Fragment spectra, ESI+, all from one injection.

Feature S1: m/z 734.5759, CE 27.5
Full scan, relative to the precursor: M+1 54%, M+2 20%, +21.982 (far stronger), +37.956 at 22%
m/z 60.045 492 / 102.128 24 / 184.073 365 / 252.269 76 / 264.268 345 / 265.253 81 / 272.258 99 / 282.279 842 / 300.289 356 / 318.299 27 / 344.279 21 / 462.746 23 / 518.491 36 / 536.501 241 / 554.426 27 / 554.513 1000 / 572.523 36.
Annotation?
C40H79NO10, [M+H]+: HexCer 34:0;O4 or an isomer (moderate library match). (hexosylceramide). Retention time: 15.9 min.
Annotated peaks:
572.523: C34H70NO5+
554.513: C34H68NO4+
536.501: C34H66NO3+
344.279: C19H38NO4+
300.289: C18H38NO2+
282.279: C18H36NO+
272.258: C16H34NO2+
265.253: C18H33O+
264.268: C18H34N+
252.269: C17H34N+

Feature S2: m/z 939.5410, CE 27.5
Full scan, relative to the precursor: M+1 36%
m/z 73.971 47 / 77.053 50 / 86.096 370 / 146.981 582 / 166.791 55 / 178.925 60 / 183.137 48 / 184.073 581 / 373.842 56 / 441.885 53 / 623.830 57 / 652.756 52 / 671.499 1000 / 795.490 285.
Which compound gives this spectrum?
Unassigned. Retention time: 15.9 min.

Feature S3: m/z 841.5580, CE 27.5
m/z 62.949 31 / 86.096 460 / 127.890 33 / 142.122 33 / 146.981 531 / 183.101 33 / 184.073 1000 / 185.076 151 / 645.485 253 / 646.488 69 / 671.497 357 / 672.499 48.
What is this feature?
Not annotated. Retention time: 15.9 min.

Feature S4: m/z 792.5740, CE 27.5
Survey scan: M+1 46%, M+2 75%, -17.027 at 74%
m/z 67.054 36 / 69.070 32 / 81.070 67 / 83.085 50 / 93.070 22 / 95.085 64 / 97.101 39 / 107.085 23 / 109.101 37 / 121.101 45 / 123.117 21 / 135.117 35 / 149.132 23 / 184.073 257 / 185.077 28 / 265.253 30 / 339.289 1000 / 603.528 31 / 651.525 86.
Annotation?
Ion formula C42H83NO10P+; adduct and structure open. Likely class: Glycerophospholipids. Confidence 0.99. Retention time: 15.9 min.
Annotated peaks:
339.289: C21H39O3+
121.101: C9H13+
95.085: C7H11+
83.085: C6H11+
81.070: C6H9+

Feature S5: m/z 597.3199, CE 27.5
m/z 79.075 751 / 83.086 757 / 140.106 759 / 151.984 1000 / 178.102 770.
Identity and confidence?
Unknown. Retention time: 16.0 min.

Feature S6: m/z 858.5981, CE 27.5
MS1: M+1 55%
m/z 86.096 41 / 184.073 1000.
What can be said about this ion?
C50H85NO8P+; most likely C50H84NO8P as [M+H]+. No structure assigned. Likely class: Glycerophospholipids. Confidence 0.98. Retention time: 15.8 min.
Annotated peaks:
86.096: C5H12N+

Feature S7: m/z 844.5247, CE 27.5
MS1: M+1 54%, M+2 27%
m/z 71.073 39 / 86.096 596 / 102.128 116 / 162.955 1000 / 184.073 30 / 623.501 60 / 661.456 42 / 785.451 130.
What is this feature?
Lipid PC 38:6 (C46H80NO8P, [M+K]+); chains and positions are not fixed. Another ion of the same compound would help confirm this. Confidence 0.91. Retention time: 16.0 min.
Annotated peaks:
785.451: C43H71KO8P+ (loss of C3H9N)
661.456: C34H71KO7P+
162.955: C2H5KO4P+
102.128: C6H16N+
86.096: C5H12N+

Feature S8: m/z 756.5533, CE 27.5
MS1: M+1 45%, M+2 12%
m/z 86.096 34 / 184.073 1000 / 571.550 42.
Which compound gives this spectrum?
C42H79NO8P+; most likely C42H78NO8P as [M+H]+. No structure assigned. Confidence 0.95. Retention time: 15.8 min.

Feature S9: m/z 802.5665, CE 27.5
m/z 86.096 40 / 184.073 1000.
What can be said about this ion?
Not annotated. Retention time: 16.1 min.

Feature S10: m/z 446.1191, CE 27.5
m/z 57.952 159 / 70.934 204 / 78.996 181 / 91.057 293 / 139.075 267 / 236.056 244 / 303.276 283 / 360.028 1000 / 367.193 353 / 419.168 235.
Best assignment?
Unknown. Retention time: 16.0 min.

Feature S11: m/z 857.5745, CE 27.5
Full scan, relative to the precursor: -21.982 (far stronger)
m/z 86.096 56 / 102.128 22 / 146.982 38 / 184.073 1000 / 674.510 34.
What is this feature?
Unknown. Retention time: 15.9 min.

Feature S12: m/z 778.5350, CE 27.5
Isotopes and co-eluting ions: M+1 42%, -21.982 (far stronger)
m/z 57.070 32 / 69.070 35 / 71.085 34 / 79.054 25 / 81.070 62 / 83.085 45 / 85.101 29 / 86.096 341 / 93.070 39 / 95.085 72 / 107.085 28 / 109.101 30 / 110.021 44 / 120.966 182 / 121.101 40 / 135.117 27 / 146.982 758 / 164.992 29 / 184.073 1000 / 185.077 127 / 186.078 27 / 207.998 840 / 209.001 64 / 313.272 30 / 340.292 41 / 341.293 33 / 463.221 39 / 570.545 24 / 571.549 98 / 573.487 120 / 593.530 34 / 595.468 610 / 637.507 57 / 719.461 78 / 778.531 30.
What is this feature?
Ion formula C42H78NNaO8P+; adduct and structure open. Likely class: Glycerophospholipids. Confidence 0.97. Retention time: 15.8 min.
Annotated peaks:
778.531: C42H78NNaO8P+ (precursor)
719.461: C39H69NaO8P+ (loss of C3H9N)
207.998: C3H8NNaO6P+
146.982: C2H5NaO4P+
121.101: C9H13+
110.021: C3H5NNaO2+
95.085: C7H11+
86.096: C5H12N+
83.085: C6H11+
81.070: C6H9+

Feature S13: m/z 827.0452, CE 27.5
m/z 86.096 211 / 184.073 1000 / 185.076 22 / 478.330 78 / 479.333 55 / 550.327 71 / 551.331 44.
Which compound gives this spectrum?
No annotation. Retention time: 16.0 min.

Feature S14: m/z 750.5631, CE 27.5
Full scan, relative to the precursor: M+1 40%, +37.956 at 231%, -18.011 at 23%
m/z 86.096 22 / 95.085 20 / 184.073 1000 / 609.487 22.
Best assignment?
Ion formula C40H81NO9P+; adduct and structure open. Likely class: Glycerophospholipids. Confidence 0.90. Retention time: 15.8 min.
Chance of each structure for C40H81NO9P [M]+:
CCCCCCCCCCCCCCCC(=O)OC(C(=O)CCCCCCCCCCCCCCC)C(COP(=O)(O)OCC[N+](C)(C)C)OO 0.12
none of these 0.88

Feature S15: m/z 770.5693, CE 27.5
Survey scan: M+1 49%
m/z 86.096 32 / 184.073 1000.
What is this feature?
Ion formula C43H81NO8P+; adduct and structure open. Likely class: Glycerophospholipids. Confidence 0.99. Retention time: 16.1 min.

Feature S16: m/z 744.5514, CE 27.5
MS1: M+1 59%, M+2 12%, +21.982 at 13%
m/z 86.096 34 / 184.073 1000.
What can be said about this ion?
C41H79NO8P+; most likely C41H78NO8P as [M+H]+. No structure assigned. Confidence 1.00. Retention time: 16.0 min.

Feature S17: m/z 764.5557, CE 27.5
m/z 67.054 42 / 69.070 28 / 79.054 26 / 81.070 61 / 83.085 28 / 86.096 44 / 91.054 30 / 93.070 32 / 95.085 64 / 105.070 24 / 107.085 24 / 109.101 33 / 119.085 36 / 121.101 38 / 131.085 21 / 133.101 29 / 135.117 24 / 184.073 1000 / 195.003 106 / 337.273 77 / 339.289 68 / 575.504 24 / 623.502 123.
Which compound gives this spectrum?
C44H79NO7P+; most likely C44H78NO7P as [M+H]+. No structure assigned. Confidence 0.93. Retention time: 16.1 min.
Annotated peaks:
339.289: C21H39O3+
337.273: C21H37O3+
95.085: C7H11+
86.096: C5H12N+
81.070: C6H9+
67.054: C5H7+

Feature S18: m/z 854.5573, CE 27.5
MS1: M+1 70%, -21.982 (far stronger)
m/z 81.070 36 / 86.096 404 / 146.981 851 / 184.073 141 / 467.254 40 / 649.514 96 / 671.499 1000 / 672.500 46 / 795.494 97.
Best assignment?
Unknown. Retention time: 16.1 min.

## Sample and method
Mass spectrometer: Thermo Q Exactive Orbitrap
Run type: pooled QC
Method: positive mode
Sample: material: Heart; sample source: Heart; treatment: High Fat Diet
Dataset: Effect of high fat diet on heart lipidome in CHCHD10 mutant mice
